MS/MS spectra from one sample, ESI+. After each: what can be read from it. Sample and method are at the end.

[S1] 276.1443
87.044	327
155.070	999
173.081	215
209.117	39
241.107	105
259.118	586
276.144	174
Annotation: Ion formula C12H22NO6+; adduct and structure open. Retention 416 s.
Annotated peaks: m/z 276.144 precursor | m/z 259.118 C12H19O6+ (NH3 lost) | m/z 241.107 C12H17O5+ (H2O + NH3 lost) | m/z 173.081 C8H13O4+ | m/z 155.070 C8H11O3+ | m/z 87.044 C4H7O2+

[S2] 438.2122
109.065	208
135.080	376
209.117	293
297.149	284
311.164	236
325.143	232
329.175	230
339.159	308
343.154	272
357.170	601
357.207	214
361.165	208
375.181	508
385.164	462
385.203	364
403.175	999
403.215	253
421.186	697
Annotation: Likely formula C22H28O8 ([M+NH4]+, ion C22H32NO8+). Retention 417 s.
Annotated peaks: m/z 421.186 C22H29O8+ (NH3 lost) | m/z 403.175 C22H27O7+ (H2O + NH3 lost) | m/z 385.164 C22H25O6+ (2 H2O + NH3 lost) | m/z 375.181 C21H27O6+ (CH5NO2 lost) | m/z 361.165 C20H25O6+ (C2H7NO2 lost) | m/z 357.170 C21H25O5+ (CH7NO3 lost) | m/z 343.154 C20H23O5+ (C2H9NO3 lost) | m/z 339.159 C21H23O4+ (CH9NO4 lost) | m/z 329.175 C20H25O4+ | m/z 325.143 C20H21O4+ | m/z 311.164 C20H23O3+ | m/z 297.149 C19H21O3+ | m/z 209.117 C12H17O3+ | m/z 135.080 C9H11O+ | m/z 109.065 C7H9O+

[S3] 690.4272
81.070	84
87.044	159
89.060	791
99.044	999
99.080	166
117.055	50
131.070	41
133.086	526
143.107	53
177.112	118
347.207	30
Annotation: Likely formula C31H60O15 ([M+NH4]+, ion C31H64NO15+). Class: Organooxygen compounds. Retention 417 s.
Annotated peaks: m/z 177.112 C8H17O4+ | m/z 143.107 C8H15O2+ | m/z 133.086 C6H13O3+ | m/z 131.070 C6H11O3+ | m/z 117.055 C5H9O3+ | m/z 99.080 C6H11O+ | m/z 99.044 C5H7O2+ | m/z 89.060 C4H9O2+ | m/z 87.044 C4H7O2+ | m/z 81.070 C6H9+
Candidates for C31H60O15 [M+NH4]+, with the chance of each: C#CCOCCOCCOCCOCCOCCOCCOCCOCCOCCOCCOCCOCCOCCOCCO, p=0.19 | C=CC(=O)OCCOCCOCCOCCOCCOCCOCCOCCOCCOCCOCCOCCOCCOCC, p=0.06 | not listed, p=0.75

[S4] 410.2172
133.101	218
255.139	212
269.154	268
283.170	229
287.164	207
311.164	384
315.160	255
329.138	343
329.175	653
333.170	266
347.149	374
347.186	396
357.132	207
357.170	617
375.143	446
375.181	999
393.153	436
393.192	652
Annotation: Likely formula C21H28O7 ([M+NH4]+, ion C21H32NO7+). Retention 417 s.
Annotated peaks: m/z 375.181 C21H27O6+ (H2O + NH3 lost) | m/z 357.170 C21H25O5+ (2 H2O + NH3 lost) | m/z 347.186 C20H27O5+ (CH5NO2 lost) | m/z 347.149 C19H23O6+ (C2H9NO lost) | m/z 333.170 C19H25O5+ (C2H7NO2 lost) | m/z 329.175 C20H25O4+ (CH7NO3 lost) | m/z 329.138 C19H21O5+ (C2H11NO2 lost) | m/z 315.160 C19H23O4+ (C2H9NO3 lost) | m/z 311.164 C20H23O3+ (CH9NO4 lost) | m/z 287.164 C18H23O3+ | m/z 283.170 C19H23O2+ | m/z 269.154 C18H21O2+ | m/z 133.101 C10H13+

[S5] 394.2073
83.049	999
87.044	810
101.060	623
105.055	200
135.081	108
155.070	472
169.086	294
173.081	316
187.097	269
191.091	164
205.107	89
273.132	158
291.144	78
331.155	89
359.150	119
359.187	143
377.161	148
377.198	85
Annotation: Likely formula C17H28O9 ([M+NH4]+, ion C17H32NO9+). Class: Carboxylic acids and derivatives. Retention 420 s.
Annotated peaks: m/z 291.144 C13H23O7+ | m/z 205.107 C9H17O5+ | m/z 191.091 C8H15O5+ | m/z 187.097 C9H15O4+ | m/z 173.081 C8H13O4+ | m/z 169.086 C9H13O3+ | m/z 155.070 C8H11O3+ | m/z 135.081 C9H11O+ | m/z 105.055 C4H9O3+ | m/z 101.060 C5H9O2+ | m/z 87.044 C4H7O2+ | m/z 83.049 C5H7O+
Candidates for C17H28O9 [M+NH4]+, with the chance of each: CCC(O)CC(=O)OC(C)CC(=O)OC(C)CC(=O)OC(C)CC(=O)O (in silico), p=0.09 | COC(=O)CC(C)OC(=O)CC(C)OC(=O)CC(C)OC(=O)CC(C)O (in silico), p=0.03 | not listed, p=0.88

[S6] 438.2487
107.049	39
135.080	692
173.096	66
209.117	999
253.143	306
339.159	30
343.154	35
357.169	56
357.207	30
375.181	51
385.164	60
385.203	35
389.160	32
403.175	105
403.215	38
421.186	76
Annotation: Likely formula C23H32O7 ([M+NH4]+, ion C23H36NO7+). Class: Benzene and substituted derivatives. Retention 420 s.
Annotated peaks: m/z 375.181 C21H27O6+ (C2H9NO lost) | m/z 357.169 C21H25O5+ (C2H11NO2 lost) | m/z 253.143 C14H21O4+ | m/z 209.117 C12H17O3+ | m/z 173.096 C12H13O+ | m/z 135.080 C9H11O+
Candidates for C23H32O7 [M+NH4]+, with the chance of each: CC(C)(c1ccc(OCC(O)CO)cc1)c1ccc(OCC(O)COCCO)cc1 (in silico), p=0.17 | not listed, p=0.83

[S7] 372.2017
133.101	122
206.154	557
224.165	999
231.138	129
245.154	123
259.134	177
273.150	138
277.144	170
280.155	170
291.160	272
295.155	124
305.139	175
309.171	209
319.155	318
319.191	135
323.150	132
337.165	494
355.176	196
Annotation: Ion formula C18H30NO7+; adduct and structure open. Retention 421 s.
Annotated peaks: m/z 355.176 C18H27O7+ (NH3 lost) | m/z 337.165 C18H25O6+ (H2O + NH3 lost) | m/z 295.155 C16H23O5+ (C2H7NO2 lost) | m/z 280.155 C15H22NO4+ (C3H8O3 lost) | m/z 277.144 C16H21O4+ (C2H9NO3 lost) | m/z 245.154 C16H21O2+ | m/z 231.138 C15H19O2+ | m/z 224.165 C13H22NO2+ | m/z 206.154 C13H20NO+ | m/z 133.101 C10H13+

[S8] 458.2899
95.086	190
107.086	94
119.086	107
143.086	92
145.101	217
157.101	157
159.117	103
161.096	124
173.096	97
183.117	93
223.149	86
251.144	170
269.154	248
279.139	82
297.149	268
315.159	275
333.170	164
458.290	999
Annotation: Ion formula C27H40NO5+; adduct and structure open. Retention 423 s.
Annotated peaks: m/z 458.290 precursor | m/z 333.170 C19H25O5+ | m/z 315.159 C19H23O4+ | m/z 297.149 C19H21O3+ | m/z 269.154 C18H21O2+ | m/z 251.144 C18H19O+ | m/z 223.149 C17H19+ | m/z 183.117 C14H15+ | m/z 173.096 C12H13O+ | m/z 161.096 C11H13O+ | m/z 159.117 C12H15+ | m/z 157.101 C12H13+ | m/z 145.101 C11H13+ | m/z 143.086 C11H11+ | m/z 119.086 C9H11+ | m/z 107.086 C8H11+ | m/z 95.086 C7H11+

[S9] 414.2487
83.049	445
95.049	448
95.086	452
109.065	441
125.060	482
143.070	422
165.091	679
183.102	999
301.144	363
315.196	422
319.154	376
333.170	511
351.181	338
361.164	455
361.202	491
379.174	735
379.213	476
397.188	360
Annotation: Ion formula C21H36NO7+; adduct and structure open. Retention 423 s.
Annotated peaks: m/z 361.202 C21H29O5+ (2 H2O + NH3 lost) | m/z 351.181 C19H27O6+ (C2H9NO lost) | m/z 333.170 C19H25O5+ (C2H11NO2 lost) | m/z 319.154 C18H23O5+ (C3H13NO2 lost) | m/z 315.196 C20H27O3+ (CH9NO4 lost) | m/z 301.144 C18H21O4+ | m/z 183.102 C10H15O3+ | m/z 165.091 C10H13O2+ | m/z 143.070 C7H11O3+ | m/z 125.060 C7H9O2+ | m/z 109.065 C7H9O+ | m/z 95.086 C7H11+ | m/z 95.049 C6H7O+ | m/z 83.049 C5H7O+

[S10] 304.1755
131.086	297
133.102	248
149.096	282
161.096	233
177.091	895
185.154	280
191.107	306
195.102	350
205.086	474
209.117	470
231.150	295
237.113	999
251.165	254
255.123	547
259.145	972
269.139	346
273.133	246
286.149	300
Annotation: Ion formula C14H26NO6+; adduct and structure open. Retention 424 s.
Annotated peaks: m/z 273.133 C13H21O6+ (CH5N lost) | m/z 255.123 C13H19O5+ (CH7NO lost) | m/z 237.113 C13H17O4+ (CH9NO2 lost) | m/z 209.117 C12H17O3+ (C2H9NO3 lost) | m/z 205.086 C12H13O3+ (C2H13NO3 lost) | m/z 195.102 C11H15O3+ | m/z 191.107 C12H15O2+ | m/z 185.154 C11H21O2+ | m/z 177.091 C11H13O2+ | m/z 161.096 C11H13O+ | m/z 149.096 C10H13O+ | m/z 133.102 C10H13+ | m/z 131.086 C10H11+

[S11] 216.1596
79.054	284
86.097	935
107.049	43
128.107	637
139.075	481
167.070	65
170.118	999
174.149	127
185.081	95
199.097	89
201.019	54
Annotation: Ethyl 3-(N-butylacetamido)propionate, CCCCN(CCC(=O)OCC)C(C)=O; C11H21NO3, [M+H]+. No standard was run. Retention 424 s.
Annotated peaks: m/z 174.149 C9H20NO2+ (C2H2O lost) | m/z 170.118 C9H16NO2+ (C2H6O lost) | m/z 139.075 C8H11O2+ (C3H11NO lost) | m/z 128.107 C7H14NO+ (C4H8O2 lost) | m/z 107.049 C7H7O+ | m/z 86.097 C5H12N+ | m/z 79.054 C6H7+
Candidates for C11H21NO3 [M+H]+, with the chance of each: Ethyl 3-(N-butylacetamido)propionate, CCCCN(CCC(=O)OCC)C(C)=O, p=0.92 | not listed, p=0.08

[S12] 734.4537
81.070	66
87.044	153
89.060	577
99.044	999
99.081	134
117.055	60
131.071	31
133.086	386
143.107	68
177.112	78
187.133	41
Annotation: Likely formula C33H64O16 ([M+NH4]+, ion C33H68NO16+). Retention 424 s.
Annotated peaks: m/z 187.133 C10H19O3+ | m/z 177.112 C8H17O4+ | m/z 143.107 C8H15O2+ | m/z 133.086 C6H13O3+ | m/z 117.055 C5H9O3+ | m/z 99.081 C6H11O+ | m/z 99.044 C5H7O2+ | m/z 89.060 C4H9O2+ | m/z 87.044 C4H7O2+ | m/z 81.070 C6H9+

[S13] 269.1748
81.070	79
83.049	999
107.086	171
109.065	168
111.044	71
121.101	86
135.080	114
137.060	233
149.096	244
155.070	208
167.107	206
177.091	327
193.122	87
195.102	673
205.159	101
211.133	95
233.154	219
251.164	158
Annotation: Ion formula C15H25O4+; adduct and structure open. Retention 425 s.
Annotated peaks: m/z 251.164 C15H23O3+ (H2O lost) | m/z 233.154 C15H21O2+ (2 H2O lost) | m/z 211.133 C12H19O3+ (C3H6O lost) | m/z 205.159 C14H21O+ (CH2O2 + H2O lost) | m/z 195.102 C11H15O3+ (C4H10O lost) | m/z 193.122 C12H17O2+ (C3H8O2 lost) | m/z 167.107 C10H15O2+ | m/z 155.070 C8H11O3+ | m/z 149.096 C10H13O+ | m/z 137.060 C8H9O2+ | m/z 135.080 C9H11O+ | m/z 121.101 C9H13+ | m/z 111.044 C6H7O2+ | m/z 109.065 C7H9O+ | m/z 107.086 C8H11+ | m/z 83.049 C5H7O+ | m/z 81.070 C6H9+

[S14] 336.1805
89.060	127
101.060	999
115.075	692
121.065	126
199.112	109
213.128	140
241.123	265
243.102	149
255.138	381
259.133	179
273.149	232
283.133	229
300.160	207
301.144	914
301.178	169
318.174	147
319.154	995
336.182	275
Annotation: Ion formula C18H26NO5+; adduct and structure open. Retention 428 s.
Annotated peaks: m/z 336.182 precursor | m/z 319.154 C18H23O5+ (NH3 lost) | m/z 301.144 C18H21O4+ (H2O + NH3 lost) | m/z 300.160 C18H22NO3+ (2 H2O lost) | m/z 283.133 C18H19O3+ (2 H2O + NH3 lost) | m/z 273.149 C17H21O3+ (CH5NO2 lost) | m/z 259.133 C16H19O3+ (C2H7NO2 lost) | m/z 255.138 C17H19O2+ (CH7NO3 lost) | m/z 243.102 C15H15O3+ (C3H11NO2 lost) | m/z 241.123 C16H17O2+ (C2H9NO3 lost) | m/z 213.128 C15H17O+ | m/z 199.112 C14H15O+ | m/z 121.065 C8H9O+ | m/z 115.075 C6H11O2+ | m/z 101.060 C5H9O2+

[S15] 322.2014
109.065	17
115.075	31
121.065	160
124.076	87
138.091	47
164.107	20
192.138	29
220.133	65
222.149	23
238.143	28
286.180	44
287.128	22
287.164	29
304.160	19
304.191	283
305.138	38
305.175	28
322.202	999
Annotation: Ion formula C18H28NO4+; adduct and structure open. Retention 429 s.
Annotated peaks: m/z 322.202 precursor | m/z 305.175 C18H25O4+ (NH3 lost) | m/z 304.191 C18H26NO3+ (H2O lost) | m/z 287.164 C18H23O3+ (H2O + NH3 lost) | m/z 286.180 C18H24NO2+ (2 H2O lost) | m/z 238.143 C13H20NO3+ (C5H8O lost) | m/z 222.149 C13H20NO2+ | m/z 220.133 C13H18NO2+ | m/z 192.138 C12H18NO+ | m/z 164.107 C10H14NO+ | m/z 138.091 C8H12NO+ | m/z 124.076 C7H10NO+ | m/z 121.065 C8H9O+ | m/z 115.075 C6H11O2+ | m/z 109.065 C7H9O+

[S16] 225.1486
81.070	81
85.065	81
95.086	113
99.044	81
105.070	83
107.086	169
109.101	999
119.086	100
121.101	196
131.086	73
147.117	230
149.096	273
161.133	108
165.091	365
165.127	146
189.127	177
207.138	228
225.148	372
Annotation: Level 3: related to the [M+H]+ ion of 7-methylidene-10-oxo-4-propan-2-ylundec-5-enoic acid, C=C(C=CC(CCC(=O)O)C(C)C)CCC(C)=O, with -C2H4 (-28.0313 Da). Ion C13H21O3+, neutral C13H20O3. The scaffold is a hypothesis. Retention 432 s.
Annotated peaks: m/z 225.148 precursor | m/z 207.138 C13H19O2+ (H2O lost) | m/z 189.127 C13H17O+ (2 H2O lost) | m/z 165.127 C11H17O+ (C2H4O2 lost) | m/z 165.091 C10H13O2+ (C3H8O lost) | m/z 161.133 C12H17+ (CH2O2 + H2O lost) | m/z 149.096 C10H13O+ (C3H8O2 lost) | m/z 147.117 C11H15+ (C2H6O3 lost) | m/z 131.086 C10H11+ (C3H10O3 lost) | m/z 121.101 C9H13+ | m/z 119.086 C9H11+ | m/z 109.101 C8H13+ | m/z 107.086 C8H11+ | m/z 105.070 C8H9+ | m/z 99.044 C5H7O2+ | m/z 95.086 C7H11+ | m/z 85.065 C5H9O+ | m/z 81.070 C6H9+

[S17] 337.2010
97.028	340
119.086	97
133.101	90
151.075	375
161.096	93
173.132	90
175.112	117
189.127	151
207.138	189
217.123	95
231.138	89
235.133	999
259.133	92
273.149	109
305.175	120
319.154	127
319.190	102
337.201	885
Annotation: Ion formula C19H29O5+; adduct and structure open. Retention 433 s.
Annotated peaks: m/z 337.201 precursor | m/z 319.190 C19H27O4+ (H2O lost) | m/z 305.175 C18H25O4+ (CH4O lost) | m/z 273.149 C17H21O3+ (C2H8O2 lost) | m/z 259.133 C16H19O3+ (C3H10O2 lost) | m/z 235.133 C14H19O3+ | m/z 231.138 C15H19O2+ | m/z 217.123 C14H17O2+ | m/z 207.138 C13H19O2+ | m/z 189.127 C13H17O+ | m/z 175.112 C12H15O+ | m/z 173.132 C13H17+ | m/z 161.096 C11H13O+ | m/z 151.075 C9H11O2+ | m/z 133.101 C10H13+ | m/z 119.086 C9H11+ | m/z 97.028 C5H5O2+

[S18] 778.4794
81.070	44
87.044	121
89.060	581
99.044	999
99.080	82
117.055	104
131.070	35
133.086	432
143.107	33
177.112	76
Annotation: Likely formula C35H68O17 ([M+NH4]+, ion C35H72NO17+). Retention 434 s.
Annotated peaks: m/z 177.112 C8H17O4+ | m/z 133.086 C6H13O3+ | m/z 117.055 C5H9O3+ | m/z 99.080 C6H11O+ | m/z 99.044 C5H7O2+ | m/z 89.060 C4H9O2+ | m/z 87.044 C4H7O2+ | m/z 81.070 C6H9+
Candidates for C35H68O17 [M+NH4]+, with the chance of each: C#CCOCCOCCOCCOCCOCCOCCOCCOCCOCCOCCOCCOCCOCCOCCOCCOCCO, p=0.16 | not listed, p=0.84

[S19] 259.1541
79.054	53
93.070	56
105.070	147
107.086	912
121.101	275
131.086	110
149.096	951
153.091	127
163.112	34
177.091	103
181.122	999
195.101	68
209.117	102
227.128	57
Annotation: Likely formula C13H22O5 ([M+H]+, ion C13H23O5+). Retention 435 s.
Annotated peaks: m/z 227.128 C12H19O4+ (CH4O lost) | m/z 209.117 C12H17O3+ (CH6O2 lost) | m/z 195.101 C11H15O3+ (C2H8O2 lost) | m/z 181.122 C11H17O2+ (C2H6O3 lost) | m/z 177.091 C11H13O2+ (C2H10O3 lost) | m/z 153.091 C9H13O2+ | m/z 149.096 C10H13O+ | m/z 131.086 C10H11+ | m/z 121.101 C9H13+ | m/z 107.086 C8H11+ | m/z 105.070 C8H9+ | m/z 93.070 C7H9+ | m/z 79.054 C6H7+

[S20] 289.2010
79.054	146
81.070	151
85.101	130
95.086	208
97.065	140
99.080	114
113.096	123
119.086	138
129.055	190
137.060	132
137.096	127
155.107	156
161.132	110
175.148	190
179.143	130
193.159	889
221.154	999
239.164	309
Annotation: Likely formula C15H28O5 ([M+H]+, ion C15H29O5+). Retention 436 s.
Annotated peaks: m/z 239.164 C14H23O3+ (CH6O2 lost) | m/z 221.154 C14H21O2+ (CH8O3 lost) | m/z 193.159 C13H21O+ (C2H8O4 lost) | m/z 179.143 C12H19O+ | m/z 175.148 C13H19+ | m/z 161.132 C12H17+ | m/z 155.107 C9H15O2+ | m/z 137.096 C9H13O+ | m/z 137.060 C8H9O2+ | m/z 129.055 C6H9O3+ | m/z 119.086 C9H11+ | m/z 113.096 C7H13O+ | m/z 99.080 C6H11O+ | m/z 97.065 C6H9O+ | m/z 95.086 C7H11+ | m/z 85.101 C6H13+ | m/z 81.070 C6H9+ | m/z 79.054 C6H7+

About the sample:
Source given for the study: environmental samples
Mass spectrometer: Q Exactive
Study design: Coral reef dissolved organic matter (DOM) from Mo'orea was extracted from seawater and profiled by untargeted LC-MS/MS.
Setting: coral reef, Mo'orea
Material: seawater DOM (PPL extract)
Method: Q Exactive LC-MS/MS, PPL extract
Title: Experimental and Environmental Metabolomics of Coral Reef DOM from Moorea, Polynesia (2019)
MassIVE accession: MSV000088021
